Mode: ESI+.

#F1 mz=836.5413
91.0540; 111 = C7H7+ | 95.0852; 153 = C7H11+ | 105.0694; 105 = C8H9+ | 109.1008; 122 = C8H13+ | 120.9655; 131 | 131.0848; 120 = C10H11+ | 184.0722; 355 | 207.9968; 709 | 341.3029; 227 = C21H41O3+ | 651.5300; 999 | 652.5961; 104 | 653.4758; 113 | 748.4907; 284 = C42H71NO8P+ (loss of C4H8O2) | 749.4949; 200
Annotation: Level 3: PS 40:6 | C46H78NO10P | [M+H]+. Sum composition; the individual chains are not resolved. Elutes at 32.4 min.

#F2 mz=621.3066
147.1159; 344 = C11H15+ | 159.0793; 153 = C11H11O+ | 215.1417; 289 = C15H19O+ | 223.0505; 541 = C11H12O3P+ | 244.9962; 211 = C5H11O7P2+ | 271.2041; 433 = C19H27O+ | 279.1130; 406 = C15H20O3P+ | 321.0274; 129 = C11H15O7P2+ | 335.1747; 183 | 377.0891; 196 = C15H23O7P2+ | 433.1511; 999 = C19H31O7P2+ (loss of C14H20) | 453.1200; 323 = C21H27O7P2+ (loss of C12H24) | 509.1832; 273 = C25H35O7P2+ (loss of C8H16) | 621.3066; 853 = C33H51O7P2+ precursor
Annotation: Likely formula C33H50O7P2 ([M+H]+, ion C33H51O7P2+). Elutes at 34.1 min.
Candidates for C33H50O7P2 [M+H]+, with the chance of each: CC(C)(C)c1ccc(OP2OCC3(CO2)COP(=O)(Oc2ccc(C(C)(C)C)cc2C(C)(C)C)OC3)c(C(C)(C)C)c1: 0.30; CC(C)(C)c1ccc(OP2(=O)OCC3(CO2)COP(=O)(c2ccc(C(C)(C)C)cc2C(C)(C)C)OC3)c(C(C)(C)C)c1 (in silico): 0.04; not listed: 0.66

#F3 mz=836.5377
91.0539; 101 = C7H7+ | 95.0850; 127 = C7H11+ | 109.1006; 118 = C8H13+ | 119.0851; 88 = C9H11+ | 120.9654; 147 | 131.0851; 92 = C10H11+ | 184.0722; 330 | 207.9967; 798 | 341.3035; 244 = C21H41O3+ | 629.5434; 151 | 651.5305; 999 | 652.5943; 146 | 748.4880; 285 = C42H71NO8P+ (loss of C4H8O2) | 749.4951; 201
Annotation: Lipid: PS 40:6 (C46H78NO10P, [M+H]+). Only the total of carbons and double bonds is known. Elutes at 34.5 min.

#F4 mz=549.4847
93.0696; 80 = C7H9+ | 95.0852; 518 = C7H11+ | 97.1008; 236 = C7H13+ | 109.1008; 335 = C8H13+ | 111.1164; 121 = C8H15+ | 121.1006; 275 = C9H13+ | 123.1163; 232 = C9H15+ | 135.1162; 235 = C10H15+ | 137.1319; 126 = C10H17+ | 149.1318; 111 = C11H17+ | 219.2095; 107 = C16H27+ | 237.2200; 214 = C16H29O+ | 239.2357; 125 = C16H31O+ | 549.4848; 999 = C35H65O4+ precursor
Annotation: Ion formula C35H65O4+; adduct and structure open. Elutes at 36.7 min.

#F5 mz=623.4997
91.0539; 646 = C7H7+ | 93.0695; 465 = C7H9+ | 95.0852; 859 = C7H11+ | 105.0695; 421 = C8H9+ | 107.0850; 279 = C8H11+ | 109.1007; 545 = C8H13+ | 117.0694; 432 = C9H9+ | 119.0850; 482 = C9H11+ | 123.1162; 232 = C9H15+ | 131.0849; 611 = C10H11+ | 133.1004; 274 = C10H13+ | 145.1005; 376 = C11H13+ | 159.1160; 274 = C12H15+ | 623.5002; 999 = C41H67O4+ precursor
Annotation: Likely formula C41H68O5 ([M+H-H2O]+, ion C41H67O4+). Class: Glycerolipids. Elutes at 37.1 min.

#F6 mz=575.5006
93.0696; 97 = C7H9+ | 95.0852; 604 = C7H11+ | 97.1008; 149 = C7H13+ | 107.0851; 97 = C8H11+ | 109.1007; 430 = C8H13+ | 121.1006; 161 = C9H13+ | 123.1163; 253 = C9H15+ | 133.1005; 87 = C10H13+ | 135.1161; 136 = C10H15+ | 137.1318; 131 = C10H17+ | 149.1317; 87 = C11H17+ | 239.2358; 118 = C16H31O+ | 263.2355; 131 = C18H31O+ | 575.5005; 999 = C37H67O4+ precursor
Annotation: Ion formula C37H67O4+; adduct and structure open. Elutes at 37.3 min.

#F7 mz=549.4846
93.0695; 64 = C7H9+ | 95.0852; 433 = C7H11+ | 97.1008; 176 = C7H13+ | 109.1008; 288 = C8H13+ | 111.1164; 76 = C8H15+ | 121.1007; 263 = C9H13+ | 123.1162; 209 = C9H15+ | 135.1162; 231 = C10H15+ | 137.1319; 122 = C10H17+ | 149.1319; 95 = C11H17+ | 219.2094; 126 = C16H27+ | 237.2201; 168 = C16H29O+ | 239.2356; 131 = C16H31O+ | 549.4847; 999 = C35H65O4+ precursor
Annotation: Ion formula C35H65O4+; adduct and structure open. Class: Glycerolipids. Elutes at 37.7 min.

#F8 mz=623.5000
91.0539; 873 = C7H7+ | 93.0695; 540 = C7H9+ | 95.0852; 999 = C7H11+ | 105.0694; 635 = C8H9+ | 107.0851; 339 = C8H11+ | 109.1008; 596 = C8H13+ | 117.0693; 510 = C9H9+ | 119.0849; 582 = C9H11+ | 123.1162; 274 = C9H15+ | 129.0692; 260 = C10H9+ | 131.0849; 744 = C10H11+ | 133.1005; 322 = C10H13+ | 145.1004; 405 = C11H13+ | 623.4995; 393 = C41H67O4+ precursor
Annotation: Likely formula C41H68O5 ([M+H-H2O]+, ion C41H67O4+). Elutes at 38.2 min.

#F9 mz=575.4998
93.0696; 187 = C7H9+ | 95.0853; 999 = C7H11+ | 97.1009; 182 = C7H13+ | 107.0853; 130 = C8H11+ | 109.1009; 562 = C8H13+ | 121.1007; 153 = C9H13+ | 123.1164; 405 = C9H15+ | 133.1006; 132 = C10H13+ | 135.1162; 129 = C10H15+ | 137.1319; 178 = C10H17+ | 147.1164; 110 = C11H15+ | 239.2356; 145 = C16H31O+ | 263.2358; 195 = C18H31O+ | 575.5009; 833 = C37H67O4+ precursor
Annotation: Ion formula C37H67O4+; adduct and structure open. Class: Glycerolipids. Elutes at 39.4 min.

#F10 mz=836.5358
91.0538; 96 = C7H7+ | 93.0696; 91 = C7H9+ | 95.0852; 120 = C7H11+ | 109.1008; 75 = C8H13+ | 120.9654; 109 | 131.0848; 101 = C10H11+ | 184.0722; 400 | 207.9968; 569 | 341.3028; 209 = C21H41O3+ | 629.5438; 82 | 651.5302; 999 | 652.5992; 104 = C44H78NO2+ (loss of C2HO8P) | 748.4884; 154 = C42H71NO8P+ (loss of C4H8O2) | 749.4946; 148
Annotation: Lipid: PS 40:6 (C46H78NO10P, [M+H]+). Elutes at 39.6 min.

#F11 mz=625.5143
91.0538; 701 = C7H7+ | 93.0695; 556 = C7H9+ | 95.0851; 999 = C7H11+ | 97.1008; 294 = C7H13+ | 105.0693; 564 = C8H9+ | 107.0851; 396 = C8H11+ | 109.1007; 574 = C8H13+ | 117.0695; 329 = C9H9+ | 119.0849; 605 = C9H11+ | 121.1006; 539 = C9H13+ | 131.0849; 250 = C10H11+ | 133.1004; 427 = C10H13+ | 135.1161; 324 = C10H15+ | 339.2875; 651 = C21H39O3+
Annotation: Likely formula C41H70O5 ([M+H-H2O]+, ion C41H69O4+). Elutes at 40.3 min.

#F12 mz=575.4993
91.0538; 97 = C7H7+ | 93.0695; 187 = C7H9+ | 95.0852; 999 = C7H11+ | 97.1008; 199 = C7H13+ | 107.0851; 170 = C8H11+ | 109.1007; 622 = C8H13+ | 119.0849; 115 = C9H11+ | 121.1007; 229 = C9H13+ | 123.1161; 362 = C9H15+ | 133.1004; 145 = C10H13+ | 135.1159; 166 = C10H15+ | 137.1317; 152 = C10H17+ | 161.1315; 115 = C12H17+ | 575.4998; 146 = C37H67O4+ precursor
Annotation: Ion formula C37H67O4+; adduct and structure open. Elutes at 40.6 min.

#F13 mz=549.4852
93.0696; 65 = C7H9+ | 95.0852; 445 = C7H11+ | 97.1009; 202 = C7H13+ | 109.1008; 310 = C8H13+ | 111.1164; 107 = C8H15+ | 121.1007; 252 = C9H13+ | 123.1163; 203 = C9H15+ | 135.1162; 205 = C10H15+ | 137.1319; 130 = C10H17+ | 149.1318; 98 = C11H17+ | 219.2095; 87 = C16H27+ | 237.2200; 193 = C16H29O+ | 239.2358; 133 = C16H31O+ | 549.4849; 999 = C35H65O4+ precursor
Annotation: Ion formula C35H65O4+; adduct and structure open. Elutes at 41.4 min.

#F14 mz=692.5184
97.0651; 37 | 145.1286; 49 | 146.0306; 42 | 184.0723; 999 = C5H15NO4P+ | 185.0740; 53 | 229.2701; 35 | 329.9346; 40 | 465.4776; 45 | 584.8184; 42 | 692.5195; 49 = C37H75NO8P+ precursor
Annotation: Fragments are those of a phosphatidylcholine. Mass fits PC 29:0, C37H74NO8P, as [M+H]+. Elutes at 41.5 min.

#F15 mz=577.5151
95.0852; 508 = C7H11+ | 97.1008; 199 = C7H13+ | 107.0849; 64 = C8H11+ | 109.1007; 361 = C8H13+ | 111.1162; 110 = C8H15+ | 121.1006; 187 = C9H13+ | 123.1162; 191 = C9H15+ | 135.1162; 178 = C10H15+ | 137.1318; 81 = C10H17+ | 149.1318; 101 = C11H17+ | 239.2358; 133 = C16H31O+ | 247.2406; 75 = C18H31+ | 265.2513; 184 = C18H33O+ | 577.5154; 999 = C37H69O4+ precursor
Annotation: Ion formula C37H69O4+; adduct and structure open. Elutes at 42.1 min.

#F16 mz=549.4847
93.0696; 69 = C7H9+ | 95.0853; 423 = C7H11+ | 97.1009; 179 = C7H13+ | 109.1008; 280 = C8H13+ | 121.1007; 288 = C9H13+ | 123.1163; 210 = C9H15+ | 135.1162; 277 = C10H15+ | 137.1319; 149 = C10H17+ | 139.1112; 99 = C9H15O+ | 149.1318; 113 = C11H17+ | 219.2095; 166 = C16H27+ | 237.2201; 154 = C16H29O+ | 239.2358; 147 = C16H31O+ | 549.4849; 999 = C35H65O4+ precursor
Annotation: Ion formula C35H65O4+; adduct and structure open. Class: Glycerolipids. Elutes at 42.4 min.

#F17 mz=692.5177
97.0645; 107 = C6H9O+ | 100.1117; 137 = C6H14N+ | 123.1159; 169 = C9H15+ | 135.0794; 134 = C9H11O+ | 184.0722; 999 = C5H15NO4P+ | 185.0741; 73 | 217.8222; 80 | 227.1990; 112 = C14H27O2+ | 255.2302; 221 = C16H31O2+ | 347.2193; 93 = C21H31O4+ | 437.2045; 114 | 472.9913; 64 | 625.3599; 64 | 632.1072; 69
Annotation: Level 3: PC 29:0 | C37H74NO8P | [M+H]+. Only the total of carbons and double bonds is known. Elutes at 42.7 min.

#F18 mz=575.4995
93.0695; 99 = C7H9+ | 95.0852; 588 = C7H11+ | 97.1008; 164 = C7H13+ | 107.0851; 91 = C8H11+ | 109.1007; 412 = C8H13+ | 121.1006; 181 = C9H13+ | 123.1162; 284 = C9H15+ | 133.1006; 89 = C10H13+ | 135.1161; 150 = C10H15+ | 137.1319; 142 = C10H17+ | 149.1316; 90 = C11H17+ | 239.2355; 131 = C16H31O+ | 263.2355; 167 = C18H31O+ | 575.5001; 999 = C37H67O4+ precursor
Annotation: Ion formula C37H67O4+; adduct and structure open. Elutes at 43.2 min.

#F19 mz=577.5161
93.0696; 63 = C7H9+ | 95.0852; 502 = C7H11+ | 97.1009; 244 = C7H13+ | 109.1008; 354 = C8H13+ | 111.1164; 112 = C8H15+ | 121.1007; 190 = C9H13+ | 123.1163; 169 = C9H15+ | 135.1162; 211 = C10H15+ | 137.1320; 80 = C10H17+ | 149.1319; 91 = C11H17+ | 239.2358; 128 = C16H31O+ | 247.2408; 95 = C18H31+ | 265.2513; 187 = C18H33O+ | 577.5159; 999 = C37H69O4+ precursor
Annotation: Ion formula C37H69O4+; adduct and structure open. Elutes at 44.3 min.

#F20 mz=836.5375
91.0539; 129 = C7H7+ | 93.0696; 85 = C7H9+ | 95.0853; 172 = C7H11+ | 105.0695; 105 = C8H9+ | 109.1008; 126 = C8H13+ | 117.0693; 97 = C9H9+ | 119.0851; 113 = C9H11+ | 121.1007; 80 = C9H13+ | 131.0848; 136 = C10H11+ | 145.1007; 94 = C11H13+ | 184.0723; 305 | 207.9965; 98 | 341.3036; 216 = C21H41O3+ | 651.5314; 999
Annotation: [M+H]+ of PS 40:6, C46H78NO10P (rule-based lipid annotation). Only the total of carbons and double bonds is known. Elutes at 44.6 min.

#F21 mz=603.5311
93.0696; 247 = C7H9+ | 95.0852; 999 = C7H11+ | 97.1008; 356 = C7H13+ | 107.0851; 224 = C8H11+ | 109.1008; 579 = C8H13+ | 111.1163; 156 = C8H15+ | 121.1007; 433 = C9H13+ | 123.1163; 258 = C9H15+ | 135.1162; 365 = C10H15+ | 137.1317; 104 = C10H17+ | 149.1317; 171 = C11H17+ | 163.1472; 81 = C12H19+ | 265.2509; 89 = C18H33O+ | 603.5300; 133 = C39H71O4+ precursor
Annotation: Likely formula C39H72O5 ([M+H-H2O]+, ion C39H71O4+). Elutes at 44.8 min.

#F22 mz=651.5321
91.0539; 849 = C7H7+ | 93.0695; 586 = C7H9+ | 95.0852; 999 = C7H11+ | 105.0694; 598 = C8H9+ | 107.0851; 324 = C8H11+ | 109.1008; 635 = C8H13+ | 117.0694; 499 = C9H9+ | 119.0850; 571 = C9H11+ | 123.1162; 296 = C9H15+ | 129.0692; 304 = C10H9+ | 131.0849; 703 = C10H11+ | 133.1006; 337 = C10H13+ | 145.1005; 470 = C11H13+ | 651.5312; 956 = C43H71O4+ precursor
Annotation: Likely formula C43H72O5 ([M+H-H2O]+, ion C43H71O4+). Elutes at 45.2 min.

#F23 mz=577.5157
95.0852; 577 = C7H11+ | 97.1009; 236 = C7H13+ | 107.0851; 61 = C8H11+ | 109.1008; 400 = C8H13+ | 111.1164; 111 = C8H15+ | 121.1007; 207 = C9H13+ | 123.1163; 198 = C9H15+ | 135.1163; 215 = C10H15+ | 137.1321; 80 = C10H17+ | 149.1318; 106 = C11H17+ | 239.2359; 139 = C16H31O+ | 247.2405; 71 = C18H31+ | 265.2513; 182 = C18H33O+ | 577.5161; 999 = C37H69O4+ precursor
Annotation: Ion formula C37H69O4+; adduct and structure open. Class: Glycerolipids. Elutes at 45.3 min.

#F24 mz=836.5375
91.0539; 106 = C7H7+ | 93.0695; 92 = C7H9+ | 95.0851; 122 = C7H11+ | 105.0696; 62 = C8H9+ | 109.1008; 105 = C8H13+ | 117.0694; 67 = C9H9+ | 119.0849; 86 = C9H11+ | 131.0847; 89 = C10H11+ | 145.1004; 70 = C11H13+ | 184.0721; 190 | 207.9968; 205 | 341.3029; 192 = C21H41O3+ | 385.2712; 70 | 651.5309; 999
Annotation: PS 40:6, C46H78NO10P, [M+H]+; phosphatidylserine by its class-specific fragments. Elutes at 45.6 min.

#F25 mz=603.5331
93.0695; 98 = C7H9+ | 95.0852; 545 = C7H11+ | 97.1008; 174 = C7H13+ | 107.0850; 93 = C8H11+ | 109.1007; 366 = C8H13+ | 111.1163; 113 = C8H15+ | 121.1006; 232 = C9H13+ | 123.1161; 209 = C9H15+ | 135.1161; 192 = C10H15+ | 137.1318; 114 = C10H17+ | 149.1315; 86 = C11H17+ | 263.2354; 98 = C18H31O+ | 265.2511; 167 = C18H33O+ | 603.5305; 999 = C39H71O4+ precursor
Annotation: Likely formula C39H72O5 ([M+H-H2O]+, ion C39H71O4+). Elutes at 45.8 min.

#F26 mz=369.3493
95.0853; 108 = C7H11+ | 109.1008; 143 = C8H13+ | 123.1163; 74 = C9H15+ | 135.1163; 185 = C10H15+ | 147.1162; 242 = C11H15+ | 149.1319; 109 = C11H17+ | 161.1317; 250 = C12H17+ | 175.1473; 119 = C13H19+ (loss of C14H26) | 189.1628; 77 = C14H21+ (loss of C13H24) | 215.1784; 93 = C16H23+ (loss of C11H22) | 243.2096; 88 = C18H27+ (loss of C9H18) | 257.2252; 70 = C19H29+ (loss of C8H16) | 259.2408; 91 = C19H31+ (loss of C8H14) | 369.3502; 999 = C27H45+ precursor
Annotation: Ion formula C27H45+; adduct and structure open. Elutes at 46.9 min.

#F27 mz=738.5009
91.0539; 33 | 93.0695; 28 | 95.0852; 61 = C7H11+ | 109.1008; 42 = C8H13+ | 119.0851; 39 | 124.9993; 32 | 131.0849; 44 = C10H11+ | 145.1006; 29 | 184.0723; 999 = C5H15NO4P+ | 239.2359; 27 | 264.2673; 45 = C18H34N+ | 311.2566; 50 = C19H35O3+ | 313.2723; 295 = C19H37O3+ | 597.4844; 286 = C39H65O4+ (loss of C2H8NO4P)
Annotation: Ion formula C41H73NO8P+; adduct and structure open. Elutes at 46.9 min.

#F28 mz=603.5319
93.0695; 117 = C7H9+ | 95.0852; 617 = C7H11+ | 97.1008; 201 = C7H13+ | 107.0850; 99 = C8H11+ | 109.1007; 406 = C8H13+ | 111.1164; 108 = C8H15+ | 121.1006; 167 = C9H13+ | 123.1162; 274 = C9H15+ | 133.1005; 97 = C10H13+ | 135.1162; 133 = C10H15+ | 137.1319; 127 = C10H17+ | 263.2355; 162 = C18H31O+ | 267.2668; 83 = C18H35O+ | 603.5310; 999 = C39H71O4+ precursor
Annotation: Likely formula C39H72O5 ([M+H-H2O]+, ion C39H71O4+). Class: Glycerolipids. Elutes at 47.0 min.

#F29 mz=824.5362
95.0851; 48 = C7H11+ | 102.0545; 53 = C4H8NO2+ | 109.1006; 28 | 120.9655; 425 | 123.1161; 17 | 124.0363; 143 = C4H7NNaO2+ | 184.0722; 190 | 189.9860; 13 | 222.0124; 999 = C4H10NNaO6P+ | 439.2196; 19 | 443.2510; 13 | 461.2621; 16 | 603.5309; 60 | 625.5129; 23
Annotation: Likely formula C43H80NO10P ([M+Na]+, ion C43H80NNaO10P+). Elutes at 47.1 min.
Candidates for C43H80NO10P [M+Na]+, with the chance of each: CCCCCCCCC=CCCCCCCCC(=O)OCC(COP(=O)(O)OCC(N)C(=O)OC)OC(=O)CCCCCCCC=CCCCCCCCC: 0.25; CCCCCCCCC=CCCCCCCCC(=O)OCC(COP(=O)(O)OCCNCC(=O)O)OC(=O)CCCCCCCC=CCCCCCCCC (in silico): 0.05; not listed: 0.70

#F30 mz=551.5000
95.0852; 758 = C7H11+ | 97.1008; 233 = C7H13+ | 99.0802; 16 | 109.1007; 551 = C8H13+ | 111.1163; 75 = C8H15+ | 123.1161; 311 = C9H15+ | 125.1319; 51 = C9H17+ | 137.1317; 154 = C10H17+ | 151.1472; 58 = C11H19+ | 165.1629; 38 = C12H21+ | 184.0720; 19 | 221.2250; 71 = C16H29+ | 239.2355; 321 = C16H31O+ | 551.4998; 999 = C35H67O4+ precursor
Annotation: Ion formula C35H67O4+; adduct and structure open. Elutes at 47.4 min.

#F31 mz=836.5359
91.0539; 97 = C7H7+ | 93.0696; 82 = C7H9+ | 95.0853; 155 = C7H11+ | 102.0545; 116 = C4H8NO2+ | 109.1007; 107 = C8H13+ | 119.0851; 83 = C9H11+ | 120.9655; 79 | 131.0849; 109 = C10H11+ | 145.1008; 91 = C11H13+ | 184.0723; 702 = C5H15NO4P+ | 185.0759; 84 | 207.9970; 436 | 341.3033; 260 = C21H41O3+ | 651.5312; 999
Annotation: [M+H]+ of PS 40:6, C46H78NO10P. Elutes at 47.9 min.

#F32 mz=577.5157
95.0852; 484 = C7H11+ | 97.1009; 210 = C7H13+ | 107.0850; 51 = C8H11+ | 109.1008; 354 = C8H13+ | 111.1164; 101 = C8H15+ | 121.1006; 163 = C9H13+ | 123.1162; 177 = C9H15+ | 135.1162; 178 = C10H15+ | 137.1319; 78 = C10H17+ | 149.1318; 88 = C11H17+ | 239.2356; 128 = C16H31O+ | 247.2409; 80 = C18H31+ | 265.2512; 187 = C18H33O+ | 577.5156; 999 = C37H69O4+ precursor
Annotation: Ion formula C37H69O4+; adduct and structure open. Class: Glycerolipids. Elutes at 47.9 min.

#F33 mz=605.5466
93.0695; 198 = C7H9+ | 95.0852; 999 = C7H11+ | 97.1008; 439 = C7H13+ | 107.0850; 167 = C8H11+ | 109.1007; 635 = C8H13+ | 111.1164; 166 = C8H15+ | 121.1006; 340 = C9H13+ | 123.1162; 225 = C9H15+ | 135.1162; 309 = C10H15+ | 137.1315; 82 = C10H17+ | 149.1317; 126 = C11H17+ | 151.1475; 52 = C11H19+ | 265.2508; 65 = C18H33O+ | 605.5438; 71 = C39H73O4+ precursor
Annotation: Likely formula C39H74O5 ([M+H-H2O]+, ion C39H73O4+). Elutes at 49.6 min.

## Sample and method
Species: Mus musculus
MS platform: LTQ Orbitrap Velos
Study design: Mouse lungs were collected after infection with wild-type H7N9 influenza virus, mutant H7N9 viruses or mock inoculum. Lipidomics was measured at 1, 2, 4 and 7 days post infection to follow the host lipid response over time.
Run details: method: lipidomics LC-MS/MS positive mode, LTQ Orbitrap Velos; time: 4 days; material: lung; treatment: mock infection (PBS)
Project: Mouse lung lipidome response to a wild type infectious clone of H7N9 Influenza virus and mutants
